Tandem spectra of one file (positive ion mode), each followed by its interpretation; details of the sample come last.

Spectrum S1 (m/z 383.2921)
365.281  845 (C26H37O+ (H2O lost))
225.164  728 (C17H21+ (C9H18O2 lost))
211.150  1000 (C16H19+ (C10H20O2 lost))
209.134  434 (C16H17+ (C10H22O2 lost))
197.133  854 (C15H17+ (C11H22O2 lost))
185.134  477 (C14H17+ (C12H22O2 lost))
183.119  427 (C14H15+)
159.119  433 (C12H15+)
157.103  599
145.103  501
-> The ion is C26H39O2+. Likely class: Steroids and steroid derivatives. (p = 0.96). Elutes at 338 s.

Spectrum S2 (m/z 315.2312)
298.223  217
297.216  440
279.210  1000 (C21H27+ (2 H2O lost))
264.191  225
253.195  236 (C19H25+ (C2H6O2 lost))
251.182  273 (C19H23+ (C2H8O2 lost))
250.170  196
211.146  176 (C16H19+ (C5H12O2 lost))
171.117  346 (C13H15+ (C8H16O2 lost))
143.088  153
-> The ion is C21H31O2+. (p = 0.90). Elutes at 224 s.

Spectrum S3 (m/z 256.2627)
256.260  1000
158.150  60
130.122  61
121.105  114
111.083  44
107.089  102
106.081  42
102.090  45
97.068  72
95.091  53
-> Not annotated. Elutes at 423 s.

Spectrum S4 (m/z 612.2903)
612.288  1000 (precursor)
610.299  24
595.276  40
594.280  106 (C33H38F2N3O5+ (H2O lost))
593.266  30
592.257  69
576.265  29 (C33H36F2N3O4+ (2 H2O lost))
558.265  19 (C31H38F2NO6+ (C2H2N2 lost))
556.239  20
256.014  57
-> Precursor ion composition C33H40F2N3O6+; no structure assigned. Elutes at 264 s.

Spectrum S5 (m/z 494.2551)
333.221  100 (C24H29O+ (C2H11NO5S lost))
291.207  138
253.195  136 (C19H25+)
252.185  266
251.178  1000 (C19H23+)
209.133  104 (C16H17+)
196.029  109
171.119  97 (C10H19S+)
157.101  182 (C12H13+)
126.026  199
-> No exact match. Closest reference: (((3a,7a,12a)-3,7,12-trihydroxy-24-oxocholan-22-en-24-yl)amino)ethanesulfonic acid, CC(C=CC(=O)NCCS(=O)(=O)O)C1CCC2C3C(O)CC4CC(O)CCC4(C)C3CC(O)C12C ([M+H-H2O]+ 496.2727), shifted by -2.0157 (-H2). Ion formula C26H40NO6S+. The link is tentative. Elutes at 238 s.

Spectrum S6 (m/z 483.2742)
385.309  1000 (C26H41O2+ (H2O4S lost))
368.300  465
367.299  929
281.222  410
255.209  294 (C19H27+)
253.193  848 (C19H25+)
251.176  319
227.180  373 (C17H23+)
213.160  440
159.119  298 (C12H15+)
-> The ion is C26H43O6S+. Likely class: Steroids and steroid derivatives. (p = 1.00). Elutes at 274 s.

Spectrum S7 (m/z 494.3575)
494.358  125 (precursor)
421.324  66
341.356  71
340.358  291 (C22H46NO+ (C3H7O5P lost))
323.350  287
322.345  1000 (C22H44N+ (C3H9O6P lost))
322.239  76
184.077  135
155.010  114 (C3H8O5P+)
104.107  56
-> Level 3: C25H52NO6P | [M+H]+ | LPE O-20:1 or isomer. Belongs to ether lysophosphatidylethanolamine. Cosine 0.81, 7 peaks. Elutes at 423 s.

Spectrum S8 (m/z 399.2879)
382.270  202
381.275  1000 (C26H37O2+ (H2O lost))
323.234  457 (C23H31O+ (C3H8O2 lost))
223.148  202 (C17H19+ (C9H20O3 lost))
210.141  195
185.134  209 (C14H17+)
183.118  416 (C14H15+)
173.098  653 (C12H13O+)
157.099  248
155.088  505
-> The ion is C26H39O3+. (p = 0.94). Elutes at 364 s.

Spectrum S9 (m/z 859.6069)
461.319  31
460.309  222
459.307  730
443.309  53 (C26H44NaO4+)
442.301  321
441.295  1000 (C26H42NaO4+)
-> The ion is C52H84NaO8+. Likely class: Benzene and substituted derivatives. (p = 0.99). Elutes at 340 s.

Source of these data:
Source given for the study: animalia
Instrument: maXis
Preparation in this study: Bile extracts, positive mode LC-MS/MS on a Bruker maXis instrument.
Method: positive mode LC-MS/MS, maXis
Material: bile
Data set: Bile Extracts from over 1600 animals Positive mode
